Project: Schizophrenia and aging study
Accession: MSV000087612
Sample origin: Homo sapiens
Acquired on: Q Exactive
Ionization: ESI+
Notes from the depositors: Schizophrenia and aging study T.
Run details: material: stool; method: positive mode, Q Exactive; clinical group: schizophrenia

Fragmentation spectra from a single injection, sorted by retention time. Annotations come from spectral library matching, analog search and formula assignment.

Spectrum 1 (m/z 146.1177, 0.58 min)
(60.0448 19) "C2H6NO+";(69.0702 41) "C5H9+";(72.0446 24) "C3H6NO+";(72.0810 3);(84.0445 8) "C4H6NO+";(86.0965 100) "C5H12N+";
(87.0805 16) "C5H11O+";(87.0998 7);(100.1121 6) "C6H14N+";(104.1070 56) "C5H14NO+";(105.1104 3);(128.1072 49) "C7H14NO+";
(129.1104 4);(146.1177 20) "C7H16NO2+ (precursor)"
ID: Ion formula C7H16NO2+; adduct and structure open. Confidence 1.00.

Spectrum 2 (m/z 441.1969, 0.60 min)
(59.0495 9) "C3H7O+";(69.0337 8) "C4H5O+";(83.0492 16) "C5H7O+";(85.0284 100) "C4H5O2+";(87.0440 8) "C4H7O2+";(97.0284 37) "C5H5O2+";
(99.0439 8) "C5H7O2+";(101.0598 27) "C5H9O2+";(109.0285 14) "C6H5O2+";(111.0441 26) "C6H7O2+";(113.0599 8) "C6H9O2+";(127.0391 22) "C6H7O3+";
(143.0704 17) "C7H11O3+";(185.0811 16) "C9H13O4+"
ID: Ion formula C18H33O12+; adduct and structure open. Confidence 0.98.

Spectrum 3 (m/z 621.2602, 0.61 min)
(59.0496 8) "C3H7O+";(69.0338 7) "C4H5O+";(83.0492 11) "C5H7O+";(85.0285 100) "C4H5O2+";(87.0441 9) "C4H7O2+";(97.0285 41) "C5H5O2+";
(99.0440 7) "C5H7O2+";(101.0598 24) "C5H9O2+";(109.0285 11) "C6H5O2+";(111.0441 31) "C6H7O2+";(127.0392 16) "C6H7O3+";(143.0704 40) "C7H11O3+";
(185.0812 23) "C9H13O4+";(203.0916 10) "C9H15O5+"
ID: Ion formula C24H45O18+; adduct and structure open. Likely class: Organooxygen compounds. Confidence 0.90.

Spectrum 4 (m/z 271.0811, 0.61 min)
(84.0808 15);(101.0234 17) "C4H5O3+";(127.0391 100) "C6H7O3+";(151.0391 19) "C8H7O3+";(153.0546 13) "C8H9O3+";(165.0547 46) "C9H9O3+";
(179.0704 24) "C10H11O3+";(183.0653 22) "C9H11O4+";(193.0497 21) "C10H9O4+";(207.0654 25) "C11H11O4+";(225.0756 27) "C11H13O5+";(235.0599 27) "C12H11O5+";
(253.0705 21) "C12H13O6+";(271.0808 15) "C12H15O7+ (precursor)"
ID: Formula only (level 4): C12H14O7, [M+H]+.

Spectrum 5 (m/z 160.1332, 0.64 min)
(55.0547 5) "C4H7+";(56.9427 4);(60.0812 17) "C3H10N+";(72.9374 13);(86.0965 7) "C5H12N+";(90.9476 8);
(100.0757 100) "C5H10NO+";(101.0597 25) "C5H9O2+";(101.0791 7);(113.9638 84);(131.9745 24);(141.9587 8);
(142.0864 4);(160.1332 61) "C8H18NO2+ (precursor)"
ID: Ion formula C8H18NO2+; adduct and structure open. Confidence 0.99.

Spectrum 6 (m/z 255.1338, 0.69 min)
(84.0808 73) "C5H10N+";(86.0965 17) "C5H12N+";(98.0600 26) "C5H8NO+";(127.0391 23) "C6H7O3+";(130.0866 38) "C6H12NO2+";(148.1125 23) "C10H14N+";
(164.1071 23) "C10H14NO+";(182.1177 15) "C10H16NO2+";(191.1181 100) "C11H15N2O+";(219.1125 19) "C12H15N2O2+";(227.1390 97) "C11H19N2O3+";(237.1232 16) "C12H17N2O3+";
(238.1069 15) "C12H16NO4+";(255.1334 79) "C12H19N2O4+ (precursor)"
ID: Ion formula C12H19N2O4+; adduct and structure open. Confidence 0.96.

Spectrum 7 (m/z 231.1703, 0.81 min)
(55.0547 5) "C4H7+";(72.0810 100) "C4H10N+";(73.0843 4);(84.0808 4) "C5H10N+";(86.0965 99) "C5H12N+";(87.0998 6);
(128.1071 21);(130.1229 7);(132.1021 7) "C6H14NO2+";(145.1337 22);(185.1652 4) "C10H21N2O+";(187.1443 45);
(200.0381 4);(231.1702 9) "C11H23N2O3+ (precursor)"
ID: Level 3: C11H22N2O3 | [M+H]+ | ValylIsoleucine or isomer | CCC(C)C(NC(=O)C(N)C(C)C)C(=O)O. Class: Organic acids and derivatives / Carboxylic acids and derivatives.

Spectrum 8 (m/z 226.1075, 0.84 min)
(57.0340 18) "C3H5O+";(62.0604 20) "C2H8NO+";(75.0442 28) "C3H7O2+";(81.0336 47) "C5H5O+";(90.9766 37);(123.0441 46) "C7H7O2+";
(125.0599 25) "C7H9O2+";(133.0860 23) "C6H13O3+";(147.0443 26) "C9H7O2+";(153.0546 24) "C8H9O3+";(165.0546 100) "C9H9O3+";(167.0703 32) "C9H11O3+";
(209.0809 21) "C11H13O4+";(226.1072 73) "C11H16NO4+ (precursor)"
ID: Ion C11H16NO4+, likely [M+H]+ of C11H15NO4; structure open. Confidence 0.83.
Chance of each structure: O=C(O)C(Cc1ccc(O)cc1)NCCO as [M+H]+ (in silico) (0.09); 2-(1,3-dioxolan-2-ylmethoxy)benzaldehyde, O=Cc1ccccc1OCC1OCCO1 as [M+NH4]+ (0.05); 2-(1-hydroxyethylamino)-3-(4-hydroxyphenyl)propanoic acid, CC(O)NC(Cc1ccc(O)cc1)C(=O)O as [M+H]+ (0.04); 2-aminoethyl 3-(3,4-dihydroxyphenyl)propanoate, NCCOC(=O)CCc1ccc(O)c(O)c1 as [M+H]+ (0.03); not listed (0.79)

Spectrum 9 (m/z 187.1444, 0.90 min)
(55.9349 12);(85.0649 8);(86.0965 100) "C5H12N+";(90.9477 6);(105.9348 9);(109.0649 8);
(114.0915 6) "C6H12NO+";(123.9455 6);(128.1071 45) "C7H14NO+";(128.9509 8);(145.1337 58) "C7H17N2O+";(163.9402 12);
(170.1540 21);(187.1444 14) "C9H19N2O2+ (precursor)"
ID: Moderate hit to N-(5-acetamidopentyl)acetamide, CC(=O)NCCCCCNC(C)=O; C9H18N2O2 as [M+H]+. The formula is firmer than the structure. Class: Organic acids and derivatives / Carboxylic acids and derivatives.

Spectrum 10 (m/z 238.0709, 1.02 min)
(68.0497 6) "C4H6N+";(84.0444 30) "C4H6NO+";(89.0597 30);(114.0551 63) "C5H8NO2+";(119.0340 7) "C4H7O4+";(133.0861 11);
(137.1076 6);(142.0500 100) "C6H8NO3+";(143.0533 7);(147.0653 11);(164.0705 19) "C9H10NO2+";(170.0447 5) "C7H8NO4+";
(192.0658 8) "C10H10NO3+";(238.0708 7) "C11H12NO5+ (precursor)"
ID: Ion formula C11H12NO5+; adduct and structure open. Confidence 1.00.

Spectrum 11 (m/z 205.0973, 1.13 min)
(90.9766 3);(109.0649 3);(118.0653 7) "C8H8N+";(129.0548 7);(132.0809 5) "C9H10N+";(144.0811 10) "C10H10N+";
(146.0602 77) "C9H8NO+";(147.0636 9);(159.0914 7) "C10H11N2+";(170.0600 4) "C11H8NO+";(171.0649 3);(188.0708 100) "C11H10NO2+";
(189.0743 16);(205.0974 4) "C11H13N2O2+ (precursor)"
ID: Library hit: Tryptophan; C11H12N2O2; [M+H]+; NC(Cc1c[nH]c2ccccc12)C(=O)O. The spectrum does not separate it from O=C(O)CNCc1c[nH]c2ccccc12.

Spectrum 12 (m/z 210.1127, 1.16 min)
(62.0604 100) "C2H8NO+";(87.0441 9) "C4H7O2+";(107.0492 80) "C7H7O+";(108.0525 6);(121.0649 5) "C8H9O+";(137.0598 5) "C8H9O2+";
(149.0594 9) "C9H9O2+";(151.0390 5) "C8H7O3+";(165.0545 3);(166.0863 3);(187.0084 7);(192.1022 5) "C11H14NO2+";
(193.0864 5) "C11H13O3+";(210.1128 19) "C11H16NO3+ (precursor)"
ID: Ion formula C11H16NO3+; adduct and structure open. Confidence 1.00.

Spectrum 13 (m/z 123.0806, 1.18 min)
(56.9653 18);(67.0546 5) "C5H7+";(70.0129 22);(79.0180 94) "C5H3O+";(79.0544 5) "C6H7+";(80.0496 6);
(81.0144 3);(81.0700 4);(88.0232 43);(95.0491 7) "C6H7O+";(95.0855 5) "C7H11+";(96.0444 9);
(100.0245 8);(123.0806 100) "C8H11O+ (precursor)"
ID: Ion C8H11O+, likely [M+H]+ of C8H10O; structure open. Confidence 0.98.

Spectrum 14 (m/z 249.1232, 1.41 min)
(86.0964 84) "C5H12N+";(120.0811 56) "C8H10N+";(121.0763 72) "C7H9N2+";(122.0968 35) "C8H12N+";(128.1074 42) "C7H14NO+";(144.0811 45) "C10H10N+";
(149.0712 28) "C8H9N2O+";(158.0968 58) "C11H12N+";(172.0758 34) "C11H10NO+";(214.0867 51) "C13H12NO2+";(231.1130 46) "C13H15N2O2+";(232.0969 100) "C13H14NO3+";
(233.1290 29);(249.1229 81) "C13H17N2O3+ (precursor)"
ID: Ion formula C13H17N2O3+; adduct and structure open. Confidence 0.98.
Chance of each structure for C13H16N2O3 [M+H]+: CC(NCCc1c[nH]c2ccc(O)cc12)C(=O)O (0.16); 2-amino-3-[2-(2-hydroxyethyl)-1H-indol-3-yl]propanoic acid, NC(Cc1c(CCO)[nH]c2ccccc12)C(=O)O (0.06); O=C(O)C(Cc1c[nH]c2ccccc12)NCCO (in silico) (0.03); not listed (0.75)

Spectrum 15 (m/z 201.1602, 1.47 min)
(72.0446 5) "C3H6NO+";(86.0965 77) "C5H12N+";(87.0998 5);(114.0914 3) "C6H12NO+";(128.1071 63) "C7H14NO+";(129.1104 5);
(131.1181 3) "C6H15N2O+";(131.9745 3);(142.1228 28) "C8H16NO+";(143.1261 3);(145.1337 100) "C7H17N2O+";(146.1370 9);
(159.1492 31) "C8H19N2O+";(201.1601 31) "C10H21N2O2+ (precursor)"
ID: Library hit: CCC(=O)NCCCCCNC(C)=O; C10H20N2O2; [M+H]+.

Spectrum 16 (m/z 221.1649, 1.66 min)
(86.0965 100) "C5H12N+";(87.0997 6);(90.9767 11);(91.0542 20) "C7H7+";(103.1231 8) "C5H15N2+";(120.0810 9) "C8H10N+";
(136.0759 3);(148.0756 3);(161.0597 5);(163.0389 18);(177.0911 3);(204.1385 46) "C13H18NO+";
(205.1418 5);(221.1648 98) "C13H21N2O+ (precursor)"
ID: Ion C13H21N2O+, likely [M+H]+ of C13H20N2O; structure open. Likely class: Benzene and substituted derivatives. Confidence 0.98.
Chance of each structure for C13H20N2O [M+H]+: N-(5-aminopentyl)-2-phenylacetamide, NCCCCCNC(=O)Cc1ccccc1 (in silico) (0.23); not listed (0.77)

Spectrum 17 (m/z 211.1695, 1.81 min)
(88.0757 20);(95.0491 19) "C6H7O+";(95.0855 24) "C7H11+";(99.0804 100) "C6H11O+";(105.0334 14);(109.1013 20) "C8H13+";
(119.0856 13);(133.1014 19) "C10H13+";(135.1170 21) "C10H15+";(137.0964 24) "C9H13O+";(149.0597 20);(155.1067 22) "C9H15O2+";
(193.1592 13) "C13H21O+";(211.1695 56) "C13H23O2+ (precursor)"
ID: Ion formula C13H23O2+; adduct and structure open. Confidence 0.99.

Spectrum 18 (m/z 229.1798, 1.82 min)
(83.0856 7) "C6H11+";(95.0492 8) "C6H7O+";(95.0855 16) "C7H11+";(99.0441 7) "C5H7O2+";(99.0804 100) "C6H11O+";(100.0837 7);
(109.1013 28) "C8H13+";(133.1012 7) "C10H13+";(135.1169 13) "C10H15+";(137.0964 15);(155.1066 20) "C9H15O2+";(175.1482 12) "C13H19+";
(193.1587 10) "C13H21O+";(211.1694 29) "C13H23O2+"
ID: Ion formula C13H25O3+; adduct and structure open. Confidence 0.99.

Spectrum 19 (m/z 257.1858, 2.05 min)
(70.0654 6) "C4H8N+";(84.0809 6) "C5H10N+";(86.0965 5) "C5H12N+";(98.0964 100) "C6H12N+";(99.0998 7);(112.0757 7) "C6H10NO+";
(112.1118 3);(129.1389 4);(140.0707 6) "C7H10NO2+";(155.0705 3);(167.0703 19);(170.0575 9);
(177.0912 3);(257.1858 49) "C13H25N2O3+ (precursor)"
ID: Ion C13H25N2O3+, likely [M+H]+ of C13H24N2O3; structure open. Confidence 0.93.

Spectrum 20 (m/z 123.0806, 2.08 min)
(56.9652 5);(67.0545 4) "C5H7+";(70.0129 6);(79.0180 28) "C5H3O+";(79.0544 3) "C6H7+";(81.0700 3) "C6H9+";
(88.0232 12);(91.8869 2);(91.8899 3);(95.0491 18) "C6H7O+";(95.0855 4) "C7H11+";(96.0444 7);
(100.0243 8);(123.0806 100) "C8H11O+ (precursor)"
ID: Ion C8H11O+, likely [M+H]+ of C8H10O; structure open. Confidence 0.95.

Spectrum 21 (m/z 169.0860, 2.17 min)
(81.0700 46) "C6H9+";(99.0804 8) "C6H11O+";(109.0649 100) "C7H9O+";(110.0681 8);(110.0965 17);(111.0441 25) "C6H7O2+";
(111.0805 38) "C7H11O+";(123.0805 41) "C8H11O+";(127.0755 9) "C7H11O2+";(128.0194 16);(128.1071 9);(146.0300 14);
(152.1070 8);(169.0859 15) "C9H13O3+ (precursor)"
ID: Ion formula C9H13O3+; adduct and structure open. Confidence 1.00.
Chance of each structure for C9H12O3 [M+H]+: 3-methyl-2-(3-oxobutyl)-2H-furan-5-one, CC(=O)CCC1OC(=O)C=C1C (0.09); Epoxyoxophorone, CC1(C)CC(=O)C2OC2(C)C1=O (0.04); 2-(3-oxobutyl)cyclopentane-1,3-dione, CC(=O)CCC1C(=O)CCC1=O (0.03); CC(=O)CCC1=C(C)COC1=O (in silico) (0.03); not listed (0.81)

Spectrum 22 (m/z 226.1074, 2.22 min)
(90.9766 14);(95.0491 17) "C6H7O+";(115.0754 15) "C6H11O2+";(121.1012 13) "C9H13+";(123.0441 16) "C7H7O2+";(133.1014 16) "C10H13+";
(135.0805 12) "C9H11O+";(149.0598 96) "C9H9O2+";(149.0964 17) "C10H13O+";(163.0754 28) "C10H11O2+";(167.1068 22) "C10H15O2+";(182.1178 22) "C10H16NO2+";
(191.0704 65) "C11H11O3+";(209.0810 100) "C11H13O4+"
ID: Tentative composition C11H16NO4+. This ion alone may not settle the call. Confidence 0.85.

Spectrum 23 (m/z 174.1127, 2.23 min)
(57.0703 41) "C4H9+";(59.0496 10) "C3H7O+";(85.0648 33) "C5H9O+";(87.0441 6) "C4H7O2+";(90.0549 100) "C3H8NO2+";(97.0076 5);
(97.0647 15) "C6H9O+";(100.1119 15) "C6H14N+";(106.9920 17);(125.0026 28);(128.1436 9);(156.1019 9) "C8H14NO2+";
(158.0029 11);(174.1126 8) "C8H16NO3+ (precursor)"
ID: Ion C8H16NO3+, likely [M+H]+ of C8H15NO3; structure open. Likely class: Carboxylic acids and derivatives. Confidence 0.95.
Chance of each structure for C8H15NO3 [M+H]+: isovalerylalanine, CC(C)CC(=O)NC(C)C(=O)O (0.12); 2-(pentanoylamino)propanoic acid, CCCCC(=O)NC(C)C(=O)O (in silico) (0.03); not listed (0.85)

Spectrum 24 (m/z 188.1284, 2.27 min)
(69.0701 20) "C5H9+";(71.0493 27) "C4H7O+";(83.0856 17) "C6H11+";(86.0964 16) "C5H12N+";(93.0698 17) "C7H9+";(107.0855 22) "C8H11+";
(110.0965 63) "C7H12N+";(111.0805 57) "C7H11O+";(125.0963 44) "C8H13O+";(138.0916 100) "C8H12NO+";(140.1072 18) "C8H14NO+";(153.0909 36) "C9H13O2+";
(156.1020 52) "C8H14NO2+";(170.1176 77) "C9H16NO2+"
ID: Ion formula C9H18NO3+; adduct and structure open. Confidence 0.96.

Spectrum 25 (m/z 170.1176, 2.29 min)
(81.0700 21) "C6H9+";(83.0857 22) "C6H11+";(89.0710 30);(93.0699 22) "C7H9+";(100.1121 100) "C6H14N+";(107.0856 32) "C8H11+";
(109.0649 35) "C7H9O+";(111.0805 56) "C7H11O+";(125.0962 50) "C8H13O+";(126.0915 26) "C7H12NO+";(130.9667 45);(148.9772 44);
(153.0911 27) "C9H13O2+";(170.1177 24) "C9H16NO2+ (precursor)"
ID: Ion formula C9H16NO2+; adduct and structure open. Confidence 1.00.

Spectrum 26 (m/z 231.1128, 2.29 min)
(74.0238 6) "C2H4NO2+";(86.0965 9);(130.0654 13) "C9H8N+ indolylmethyl (quinolinium)";(144.0808 9) "C10H10N+";(146.0602 13) "C9H8NO+";(154.0652 5) "C11H8N+";
(158.0964 100) "C11H12N+";(159.0997 12);(168.0808 17) "C12H10N+";(188.0709 29) "C11H10NO2+";(189.0741 4);(214.0864 26) "C13H12NO2+";
(215.0898 4);(231.1124 17) "C13H15N2O2+ (precursor)"
ID: Level 2: Tetrahydroharman-3-carboxylic acid | C13H14N2O2 | [M+H]+ | c12ccccc1[nH]c1c2CC(C(=O)O)NC1C

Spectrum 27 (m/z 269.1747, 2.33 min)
(81.0700 19) "C6H9+";(95.0855 19) "C7H11+";(107.0855 22) "C8H11+";(133.1014 21) "C10H13+";(135.0806 28) "C9H11O+";(151.1118 24);
(173.1326 19) "C13H17+";(179.1068 27);(191.1432 28) "C13H19O+";(193.1227 20);(215.1429 23) "C15H19O+";(233.1535 50) "C15H21O2+";
(251.1640 33) "C15H23O3+";(269.1745 100) "C15H25O4+ (precursor)"
ID: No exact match. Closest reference: Verrucarol, CC1=CC2OC3CC(O)C(C)(C2(CO)CC1)C31CO1 ([M+H]+ 267.1591), shifted by +2.0157 (+H2). Formula C15H24O4, [M+H]+. Treat the relationship as a lead only.

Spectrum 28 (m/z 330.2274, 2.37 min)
(70.0654 8) "C4H8N+";(72.0810 3);(81.0700 8) "C6H9+";(84.0808 6) "C5H10N+";(86.0964 5) "C5H12N+";(90.0913 12) "C4H12NO+";
(110.0713 3);(123.1169 31) "C9H15+";(124.1204 3);(130.1229 100) "C7H16NO+";(131.1262 7);(156.1383 4) "C9H18NO+";
(185.1651 4);(330.2274 71) "C17H32NO5+ (precursor)"
ID: Ion C17H32NO5+, likely [M+H]+ of C17H31NO5; structure open. Confidence 0.97.

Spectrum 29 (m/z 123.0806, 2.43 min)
(56.9653 8);(61.0077 2);(67.0545 5) "C5H7+";(70.0128 11);(79.0180 37) "C5H3O+";(79.0544 3) "C6H7+";
(81.0700 8) "C6H9+";(88.0231 14);(95.0491 4) "C6H7O+";(95.0855 5) "C7H11+";(96.0445 4);(96.0806 3);
(100.0243 7);(123.0806 100) "C8H11O+ (precursor)"
ID: Ion C8H11O+, likely [M+H]+ of C8H10O; structure open. Confidence 0.97.

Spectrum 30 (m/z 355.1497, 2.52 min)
(70.0655 32) "C4H8N+";(72.0810 53) "C4H10N+";(84.0808 45) "C5H10N+";(86.0965 43) "C5H12N+";(96.0444 29) "C5H6NO+";(98.0964 92) "C6H12N+";
(120.0810 42) "C8H10N+";(124.0759 33) "C7H10NO+";(150.0550 30) "C8H8NO2+";(204.1024 64) "C12H14NO2+";(232.0965 60) "C13H14NO3+";(259.1079 40) "C14H15N2O3+";
(263.1028 100) "C13H15N2O4+";(319.1282 91) "C16H19N2O5+"
ID: Ion C16H23N2O7+, likely [M+H]+ of C16H22N2O7; structure open. Confidence 0.73.

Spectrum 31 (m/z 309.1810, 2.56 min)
(57.0703 5) "C4H9+";(74.0239 8) "C2H4NO2+";(81.0336 5) "C5H5O+";(83.0493 5) "C5H7O+";(84.0808 5) "C5H10N+";(86.0965 27) "C5H12N+";
(96.0444 69) "C5H6NO+";(97.0476 4);(112.0757 8) "C6H10NO+";(123.0442 5) "C7H7O2+";(130.0865 16) "C6H12NO2+";(132.1021 11) "C6H14NO2+";
(164.1070 5) "C10H14NO+";(309.1808 100) "C16H25N2O4+ (precursor)"
ID: Tentative composition C16H25N2O4+. Confidence 0.71.

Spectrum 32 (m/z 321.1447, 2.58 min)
(84.0808 6) "C5H10N+";(86.0964 17) "C5H12N+";(91.8890 5);(122.0602 9) "C7H8NO+";(124.0756 9) "C7H10NO+";(136.0760 16) "C8H10NO+";
(142.1229 8) "C8H16NO+";(159.1491 19);(164.0705 100) "C9H10NO2+";(165.0740 9);(182.0814 98) "C9H12NO3+";(183.0846 9);
(304.1176 5) "C16H18NO5+";(321.1450 6) "C16H21N2O5+ (precursor)"
ID: Tentative composition C16H21N2O5+. This ion alone may not settle the call. Confidence 0.56.

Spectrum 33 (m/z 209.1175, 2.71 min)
(107.0855 33) "C8H11+";(121.0650 28) "C8H9O+";(124.0759 75);(131.0858 100) "C10H11+";(145.1013 40) "C11H13+";(149.0598 45) "C9H9O2+";
(149.0961 64) "C10H13O+";(151.1118 29) "C10H15O+";(163.1118 28) "C11H15O+";(164.1071 37);(165.0910 30) "C10H13O2+";(192.1022 38);
(193.0863 42) "C11H13O3+";(209.1174 44) "C12H17O3+ (precursor)"
ID: Ion formula C12H17O3+; adduct and structure open. Confidence 1.00.
